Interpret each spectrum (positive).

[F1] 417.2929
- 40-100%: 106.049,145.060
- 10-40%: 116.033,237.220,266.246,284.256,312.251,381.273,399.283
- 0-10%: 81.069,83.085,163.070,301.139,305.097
Ion C21H41N2O6+, likely [M+H]+ of C21H40N2O6; structure open. tR 10.0 min.
Peak formulas, by exact mass: 81.069: C6H9+; 83.085: C6H11+; 106.049: C3H8NO3+; 116.033: C4H6NO3+; 145.060: C5H9N2O3+; 163.070: C5H11N2O4+; 237.220: C16H29O+; 266.246: C17H32NO+; 284.256: C17H34NO2+; 312.251: C18H34NO3+; 381.273: C21H37N2O4+; 399.283: C21H39N2O5+
Possible structures for C21H40N2O6 [M+H]+ (probability): CCCCCCCCCCCCCC(O)CC(=O)NCC(=O)NC(CO)C(=O)O (in silico), p=0.15; CC(C)CCCCCCCCCCC(O)CC(=O)NCC(=O)NC(CO)C(=O)O (in silico), p=0.06; other, p=0.79

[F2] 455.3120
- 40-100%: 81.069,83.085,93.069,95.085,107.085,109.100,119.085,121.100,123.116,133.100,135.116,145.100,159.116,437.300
Composition C29H43O4+; not identified further. tR 9.9 min.
Peak formulas, by exact mass: 81.069: C6H9+; 83.085: C6H11+; 93.069: C7H9+; 95.085: C7H11+; 107.085: C8H11+; 109.100: C8H13+; 119.085: C9H11+; 121.100: C9H13+; 123.116: C9H15+; 133.100: C10H13+; 135.116: C10H15+; 145.100: C11H13+; 159.116: C12H15+; 437.300: C29H41O3+

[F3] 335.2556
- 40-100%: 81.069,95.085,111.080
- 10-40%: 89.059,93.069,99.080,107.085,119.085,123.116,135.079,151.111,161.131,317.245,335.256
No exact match. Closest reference: Dihydrotestosterone, CC12CCC3C(CCC4CC(=O)CCC43C)C1CCC2O ([M+H]+ 291.2319), shifted by +44.0262 (+C2H4O). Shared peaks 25, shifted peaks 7. Formula C21H34O3, [M+H]+. The formula is firmer than the structure. tR 9.9 min.
Peak formulas, by exact mass: 81.069: C6H9+; 93.069: C7H9+; 95.085: C7H11+; 99.080: C6H11O+; 107.085: C8H11+; 111.080: C7H11O+; 119.085: C9H11+; 123.116: C9H15+; 135.079: C9H11O+; 151.111: C10H15O+; 161.131: C12H17+; 317.245: C21H33O2+; 335.256: C21H35O3+ precursor

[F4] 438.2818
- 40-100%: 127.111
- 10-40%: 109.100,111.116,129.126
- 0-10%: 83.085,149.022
Tentative composition C24H40NO6+. tR 9.9 min.
Peak formulas, by exact mass: 109.100: C8H13+; 111.116: C8H15+; 127.111: C8H15O+; 129.126: C8H17O+

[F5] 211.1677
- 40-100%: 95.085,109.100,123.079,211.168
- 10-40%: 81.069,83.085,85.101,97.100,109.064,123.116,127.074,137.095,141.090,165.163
Ion C13H23O2+, likely [M+H]+ of C13H22O2; structure open. tR 10.0 min.
Peak formulas, by exact mass: 81.069: C6H9+; 83.085: C6H11+; 85.101: C6H13+; 95.085: C7H11+; 97.100: C7H13+; 109.064: C7H9O+; 109.100: C8H13+; 123.079: C8H11O+; 123.116: C9H15+; 127.074: C7H11O2+; 137.095: C9H13O+; 141.090: C8H13O2+; 165.163: C12H21+; 211.168: C13H23O2+ precursor

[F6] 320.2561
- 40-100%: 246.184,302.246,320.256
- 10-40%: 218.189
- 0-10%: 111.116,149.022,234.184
Ion C20H34NO2+, likely [M+H]+ of C20H33NO2; structure open. tR 10.0 min.
Peak formulas, by exact mass: 218.189: C15H24N+; 246.184: C16H24NO+; 302.246: C20H32NO+; 320.256: C20H34NO2+ precursor

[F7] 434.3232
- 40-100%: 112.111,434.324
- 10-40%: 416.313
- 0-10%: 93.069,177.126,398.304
Composition C26H44NO4+; not identified further. tR 9.9 min.
Peak formulas, by exact mass: 112.111: C7H14N+; 416.313: C26H42NO3+; 434.324: C26H44NO4+ precursor

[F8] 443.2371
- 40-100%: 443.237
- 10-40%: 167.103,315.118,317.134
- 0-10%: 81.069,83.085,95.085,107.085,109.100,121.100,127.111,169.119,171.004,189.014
Ion C24H36NaO6+, likely [M+Na]+ of C24H36O6; structure open. tR 9.9 min.
Peak formulas, by exact mass: 81.069: C6H9+; 83.085: C6H11+; 95.085: C7H11+; 107.085: C8H11+; 109.100: C8H13+; 121.100: C9H13+; 127.111: C8H15O+; 167.103: C8H16NaO2+; 169.119: C8H18NaO2+; 189.014: C8H6NaO4+; 315.118: C16H20NaO5+; 317.134: C16H22NaO5+; 443.237: C24H36NaO6+ precursor

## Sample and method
Source given for the study: environmental samples
Instrument: Q Exactive
Study design: Non-targeted LC-MS/MS of seawater dissolved organic matter and sea spray aerosol from a mesocosm experiment with induced phytoplankton blooms. Samples come from three blooms and replicate mesocosm tanks (MART A, B, C), with filter, PPL and methanol blanks.
Preparation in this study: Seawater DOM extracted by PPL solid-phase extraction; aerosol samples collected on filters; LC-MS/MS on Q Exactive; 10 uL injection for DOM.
Material: sea spray aerosol
Bloom: 1
Setting: BEAST 2018 mesocosm experiment
Title: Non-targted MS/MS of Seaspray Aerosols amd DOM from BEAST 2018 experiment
Keywords: DOM, Seaspray, Aerosol
